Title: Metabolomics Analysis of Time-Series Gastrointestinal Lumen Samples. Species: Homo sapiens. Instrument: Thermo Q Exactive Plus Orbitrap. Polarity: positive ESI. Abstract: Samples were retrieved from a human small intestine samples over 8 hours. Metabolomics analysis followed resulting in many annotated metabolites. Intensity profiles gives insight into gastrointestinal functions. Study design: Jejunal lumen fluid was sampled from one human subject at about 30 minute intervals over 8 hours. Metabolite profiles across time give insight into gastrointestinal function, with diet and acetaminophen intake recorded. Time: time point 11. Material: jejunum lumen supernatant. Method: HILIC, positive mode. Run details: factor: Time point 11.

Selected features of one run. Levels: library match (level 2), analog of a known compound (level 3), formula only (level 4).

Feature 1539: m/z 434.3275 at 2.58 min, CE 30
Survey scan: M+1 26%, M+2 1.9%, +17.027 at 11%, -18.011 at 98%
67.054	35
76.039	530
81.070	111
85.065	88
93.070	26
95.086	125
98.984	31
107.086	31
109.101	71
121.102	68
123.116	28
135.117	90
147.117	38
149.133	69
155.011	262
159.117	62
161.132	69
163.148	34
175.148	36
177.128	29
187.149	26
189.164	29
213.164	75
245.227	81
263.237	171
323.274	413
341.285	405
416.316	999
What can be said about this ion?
[M+H]+ of C26H43NO4. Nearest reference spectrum Glycolithocholic acid, O=C(O)CNC(=O)CCC(C)C1CCC2C3CCC4CC(O)CCC4(C)C3CCC12C; the fit is partial, so an isomer is as likely. Class: Steroids and steroid derivatives.
Peak assignments: 76.039 C2H6NO2+; 81.070 C6H9+; 85.065 C5H9O+; 93.070 C7H9+; 95.086 C7H11+; 107.086 C8H11+; 109.101 C8H13+; 121.102 C9H13+; 123.116 C9H15+; 135.117 C10H15+; 147.117 C11H15+; 149.133 C11H17+; 159.117 C12H15+; 161.132 C12H17+; 163.148 C12H19+; 175.148 C13H19+; 187.149 C14H19+; 189.164 C14H21+; 213.164 C16H21+; 323.274 C24H35+; 341.285 C24H37O+; 416.316 C26H42NO3+

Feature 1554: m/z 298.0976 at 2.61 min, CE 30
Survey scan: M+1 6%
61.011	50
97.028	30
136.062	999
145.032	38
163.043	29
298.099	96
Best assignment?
[M+H]+, C11H15N5O3S, CSCC1OC(n2cnc3c(N)ncnc32)C(O)C1O, 5'-methylthioadenosine [level 2]. Belongs to Nucleosides, nucleotides, and analogues > 5-deoxyribonucleosides.
Peak assignments: 61.011 C2H5S+; 97.028 C5H5O2+; 136.062 C5H6N5+ protonated adenine; 145.032 C6H9O2S+; 163.043 C6H11O3S+ from *C1OC(CSC)C(O)C1O; 298.099 C11H16N5O3S+ (precursor)

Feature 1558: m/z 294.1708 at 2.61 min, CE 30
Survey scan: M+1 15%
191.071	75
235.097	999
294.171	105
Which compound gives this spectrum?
Ion formula C16H24NO4+; adduct and structure open. Confidence 0.92.
Peak assignments: 191.071 C11H11O3+; 235.097 C13H15O4+; 294.171 C16H24NO4+ (precursor)

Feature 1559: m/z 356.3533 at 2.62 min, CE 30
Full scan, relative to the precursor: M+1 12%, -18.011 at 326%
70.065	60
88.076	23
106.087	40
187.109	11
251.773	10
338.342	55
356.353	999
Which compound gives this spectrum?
Ion formula C22H46NO2+; adduct and structure open. Confidence 0.99.
Peak assignments: 338.342 C22H44NO+; 356.353 C22H46NO2+ (precursor)

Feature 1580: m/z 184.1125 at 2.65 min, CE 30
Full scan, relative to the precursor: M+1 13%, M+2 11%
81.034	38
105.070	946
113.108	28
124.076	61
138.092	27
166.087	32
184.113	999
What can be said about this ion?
Ion C13H14N+, likely [M]+ of C13H14N; structure open. Confidence 0.98.
Peak assignments: 105.070 C8H9+; 184.113 C13H14N+ (precursor)
Ranked candidates for C13H14N [M]+: 1-[(3-methylphenyl)methyl]pyridin-1-ium, Cc1cccc(C[n+]2ccccc2)c1 (0.18); 1-(2-phenylethyl)pyridin-1-ium, c1ccc(CC[n+]2ccccc2)cc1 (0.14); 1-[(2-methylphenyl)methyl]pyridin-1-ium, Cc1ccccc1C[n+]1ccccc1 (0.08); none of these (0.60)

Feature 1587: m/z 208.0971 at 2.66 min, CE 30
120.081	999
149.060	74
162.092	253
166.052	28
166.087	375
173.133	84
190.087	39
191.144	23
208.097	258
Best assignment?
Ion formula C11H14NO3+; adduct and structure open. Likely class: Carboxylic acids and derivatives. Confidence 1.00.
Peak assignments: 120.081 C8H10N+; 149.060 C9H9O2+; 162.092 C10H12NO+; 166.087 C9H12NO2+; 208.097 C11H14NO3+ (precursor)

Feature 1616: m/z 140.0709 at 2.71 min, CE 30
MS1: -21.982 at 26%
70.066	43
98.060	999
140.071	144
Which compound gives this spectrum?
Ion formula C7H10NO2+; adduct and structure open. Confidence 0.96.
Peak assignments: 70.066 C4H8N+; 98.060 C5H8NO+; 140.071 C7H10NO2+ (precursor)
Ranked candidates for C7H11NO3 [M+H-H2O]+: 2-oxo-1-pyrrolidinepropionate, O=C(O)CCN1CCCC1=O (0.44); none of these (0.56)

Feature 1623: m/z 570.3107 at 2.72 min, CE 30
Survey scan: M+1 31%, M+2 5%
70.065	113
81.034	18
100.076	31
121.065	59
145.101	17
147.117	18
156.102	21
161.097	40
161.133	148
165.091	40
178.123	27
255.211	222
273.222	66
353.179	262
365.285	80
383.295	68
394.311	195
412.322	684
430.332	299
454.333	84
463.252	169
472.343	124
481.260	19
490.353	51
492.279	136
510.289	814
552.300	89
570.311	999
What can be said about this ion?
Ion C29H48NO8S+, likely [M+H]+ of C29H47NO8S; structure open. Likely class: Steroids and steroid derivatives. Confidence 0.96.
Peak assignments: 70.065 C4H8N+; 121.065 C8H9O+; 161.097 C11H13O+; 161.133 C12H17+; 165.091 C10H13O2+; 255.211 C19H27+; 273.222 C19H29O+; 353.179 C19H29O4S+; 365.285 C26H37O+; 383.295 C26H39O2+; 394.311 C27H40NO+; 412.322 C27H42NO2+; 430.332 C27H44NO3+; 463.252 C26H39O5S+; 472.343 C29H46NO4+; 490.353 C29H48NO5+; 492.279 C27H42NO5S+; 510.289 C27H44NO6S+; 552.300 C29H46NO7S+; 570.311 C29H48NO8S+ (precursor)

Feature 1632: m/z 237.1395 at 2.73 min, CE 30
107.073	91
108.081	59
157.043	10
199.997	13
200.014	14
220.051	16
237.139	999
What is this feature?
Ion formula C16H17N2+; adduct and structure open. Confidence 0.98.
Peak assignments: 107.073 C7H9N+•; 108.081 C7H10N+; 237.139 C16H17N2+ (precursor)

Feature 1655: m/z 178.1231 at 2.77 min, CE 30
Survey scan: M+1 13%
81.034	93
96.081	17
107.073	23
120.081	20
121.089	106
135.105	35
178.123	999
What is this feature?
Ion formula C11H16NO+; adduct and structure open. Confidence 0.97.
Peak assignments: 81.034 C5H5O+; 96.081 C6H10N+; 107.073 C7H9N+•; 120.081 C8H10N+; 121.089 C8H11N+•; 135.105 C9H13N+•; 178.123 C11H16NO+ (precursor)

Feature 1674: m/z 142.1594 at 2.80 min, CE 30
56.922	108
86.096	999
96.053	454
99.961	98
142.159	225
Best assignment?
Ion formula C9H20N+; adduct and structure open. Confidence 1.00.
Peak assignments: 86.096 C5H12N+; 142.159 C9H20N+ (precursor)

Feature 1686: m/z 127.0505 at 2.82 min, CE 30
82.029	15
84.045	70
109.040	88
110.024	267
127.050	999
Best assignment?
Ion C5H7N2O2+, likely [M+H]+ of C5H6N2O2; structure open. Likely class: Diazines. Confidence 1.00.
Peak assignments: 82.029 C4H4NO+; 84.045 C4H6NO+; 109.040 C5H5N2O+; 110.024 C5H4NO2+; 127.050 C5H7N2O2+ (precursor)
Ranked candidates for C5H6N2O2 [M+H]+: Thymine, Cc1cnc(O)nc1O (0.32); 6-methyl-1H-pyrimidine-2,4-dione, Cc1cc(=O)[nH]c(=O)[nH]1 (0.07); none of these (0.61)

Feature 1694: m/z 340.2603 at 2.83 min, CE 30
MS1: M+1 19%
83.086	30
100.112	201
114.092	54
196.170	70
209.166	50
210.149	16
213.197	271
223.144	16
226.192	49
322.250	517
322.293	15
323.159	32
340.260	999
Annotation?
Ion C18H34N3O3+, likely [M+H]+ of C18H33N3O3; structure open. Likely class: Lactams. Confidence 0.91.
Peak assignments: 83.086 C6H11+; 100.112 C6H14N+; 114.092 C6H12NO+; 196.170 C12H22NO+; 209.166 C12H21N2O+; 213.197 C12H25N2O+; 226.192 C12H24N3O+; 322.250 C18H32N3O2+; 340.260 C18H34N3O3+ (precursor)
Ranked candidates for C18H33N3O3 [M+H]+: O=C1CCCCCNC(=O)CCCCC(=O)NCCCCCCN1 (in silico) (0.17); O=C1CCCCCNC(=O)CCCCCNC(=O)CCCCCN1 (0.12); none of these (0.71)

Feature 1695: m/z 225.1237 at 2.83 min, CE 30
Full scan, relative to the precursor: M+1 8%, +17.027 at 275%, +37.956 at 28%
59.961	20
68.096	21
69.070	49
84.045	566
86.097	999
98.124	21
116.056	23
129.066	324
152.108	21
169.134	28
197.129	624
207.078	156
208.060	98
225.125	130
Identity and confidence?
Ion formula C11H17N2O3+; adduct and structure open. Confidence 1.00.
Peak assignments: 69.070 C5H9+; 84.045 C4H6NO+; 86.097 C5H12N+; 129.066 C5H9N2O2+; 197.129 C10H17N2O2+; 225.125 C11H17N2O3+ (precursor)
Ranked candidates: Pyroglutamylleucine, CC(C)CC(NC(=O)C1CCC(=O)N1)C(=O)O as [M+H-H2O]+ (0.14); CC(C)CC1NC(=O)C(CCC(=O)O)NC1=O as [M+H-H2O]+ (0.13); CC(C)CC1NC(=O)C2CC(=O)CN2C1=O as [M+H]+ (in silico) (0.03); none of these (0.70)

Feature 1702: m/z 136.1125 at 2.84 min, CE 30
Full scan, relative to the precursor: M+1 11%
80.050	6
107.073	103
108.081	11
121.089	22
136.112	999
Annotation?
Ion formula C9H14N+; adduct and structure open. Confidence 1.00.
Peak assignments: 80.050 C5H6N+; 107.073 C7H9N+•; 108.081 C7H10N+; 121.089 C8H11N+•; 136.112 C9H14N+ (precursor)

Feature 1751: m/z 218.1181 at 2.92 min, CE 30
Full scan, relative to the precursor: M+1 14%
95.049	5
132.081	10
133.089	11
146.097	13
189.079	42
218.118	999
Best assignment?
Ion C13H16NO2+, likely [M+H]+ of C13H15NO2; structure open. Confidence 0.84.
Peak assignments: 95.049 C6H7O+; 132.081 C9H10N+; 146.097 C10H12N+; 189.079 C11H11NO2+•; 218.118 C13H16NO2+ (precursor)
Ranked candidates for C13H15NO2 [M+H]+: Coumarin 2, CCNc1cc2oc(=O)cc(C)c2cc1C (0.25); 7-(diethylamino)-1-benzopyran-2-one, CCN(CC)c1ccc2ccc(=O)oc2c1 (0.04); 7-amino-4-methyl-3-propylchromen-2-one, CCCc1c(C)c2ccc(N)cc2oc1=O (0.03); none of these (0.68)

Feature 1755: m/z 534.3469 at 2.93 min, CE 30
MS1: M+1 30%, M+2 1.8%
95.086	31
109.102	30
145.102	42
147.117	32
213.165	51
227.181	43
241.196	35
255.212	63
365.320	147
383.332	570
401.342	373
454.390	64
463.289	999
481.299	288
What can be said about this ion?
Ion C27H52NO7S+, likely [M+NH4]+ of C27H48O7S; structure open. Likely class: Steroids and steroid derivatives. Confidence 0.98.
Peak assignments: 145.102 C11H13+; 213.165 C16H21+; 227.181 C17H23+; 255.212 C19H27+; 454.390 C27H52NO4+; 463.289 C27H43O4S+; 481.299 C27H45O5S+
Ranked candidates for C27H48O7S [M+NH4]+: CC(CCCC(C)C1CCC2C3C(O)CC4CC(O)CCC4(C)C3CC(O)C12C)COS(=O)(=O)O (in silico) (0.13); none of these (0.87)

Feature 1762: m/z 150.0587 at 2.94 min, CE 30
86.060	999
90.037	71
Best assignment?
Ion C5H12NO2S+, likely [M+H]+ of C5H11NO2S; structure open. Confidence 0.99.
Peak assignments: 86.060 C4H8NO+; 90.037 C3H8NS+

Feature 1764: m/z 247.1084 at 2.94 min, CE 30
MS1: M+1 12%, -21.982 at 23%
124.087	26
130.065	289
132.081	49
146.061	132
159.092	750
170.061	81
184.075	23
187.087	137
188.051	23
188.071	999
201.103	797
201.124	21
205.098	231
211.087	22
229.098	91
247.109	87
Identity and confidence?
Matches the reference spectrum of N-Acetyltryptophan. Formula C13H14N2O3, ion [M+H]+, structure CC(O)=NC(Cc1c[nH]c2ccccc12)C(=O)O.
Peak assignments: 130.065 C9H8N+ indolylmethyl (quinolinium); 132.081 C9H10N+ from *Cc1c[nH]c2ccccc12; 146.061 C9H8NO+; 159.092 C10H11N2+ tryptophan immonium; 170.061 C11H8NO+; 184.075 C12H10NO+; 187.087 C11H11N2O+; 188.071 C11H10NO2+ from *C(Cc1c[nH]c2ccccc12)C(=O)O; 201.103 C12H13N2O+; 205.098 C11H13N2O2+; 211.087 C13H11N2O+; 229.098 C13H13N2O2+; 247.109 C13H15N2O3+ (precursor)

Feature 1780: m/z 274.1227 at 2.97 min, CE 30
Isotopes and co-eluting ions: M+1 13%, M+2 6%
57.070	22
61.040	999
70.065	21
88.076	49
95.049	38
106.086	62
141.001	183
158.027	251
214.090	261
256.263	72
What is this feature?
Level 4: C11H19N3O3S | [M+H]+.
Peak assignments: 88.076 C4H10NO+; 106.086 C4H12NO2+; 141.001 C6H5O2S+; 158.027 C6H8NO2S+; 214.090 C10H16NO2S+

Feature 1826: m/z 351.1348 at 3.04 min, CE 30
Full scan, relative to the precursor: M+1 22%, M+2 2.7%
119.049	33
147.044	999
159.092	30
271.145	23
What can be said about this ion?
Ion C20H19N2O4+, likely [M+H]+ of C20H18N2O4; structure open. Confidence 1.00.
Peak assignments: 147.044 C9H7O2+
Ranked candidates for C20H18N2O4 [M+H]+: O=C(C=Cc1ccc(O)cc1)NC(Cc1c[nH]c2ccccc12)C(=O)O (0.38); none of these (0.62)

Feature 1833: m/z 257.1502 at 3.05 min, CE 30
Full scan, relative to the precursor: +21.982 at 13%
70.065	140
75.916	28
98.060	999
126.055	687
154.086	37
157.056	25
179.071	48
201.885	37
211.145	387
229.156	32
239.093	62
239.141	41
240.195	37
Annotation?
Ion C12H21N2O4+, likely [M+H]+ of C12H20N2O4; structure open. Likely class: Carboxylic acids and derivatives. Confidence 0.91.
Peak assignments: 70.065 C4H8N+; 98.060 C5H8NO+; 126.055 C6H8NO2+; 179.071 C10H11O3+; 211.145 C11H19N2O2+
Ranked candidates for C12H20N2O4 [M+H]+: CCC(C)C(NC(=O)CN1CCCC1=O)C(=O)O (0.16); CCC(C)C(NC(=O)C1CCCN1C=O)C(=O)O (in silico) (0.12); none of these (0.72)
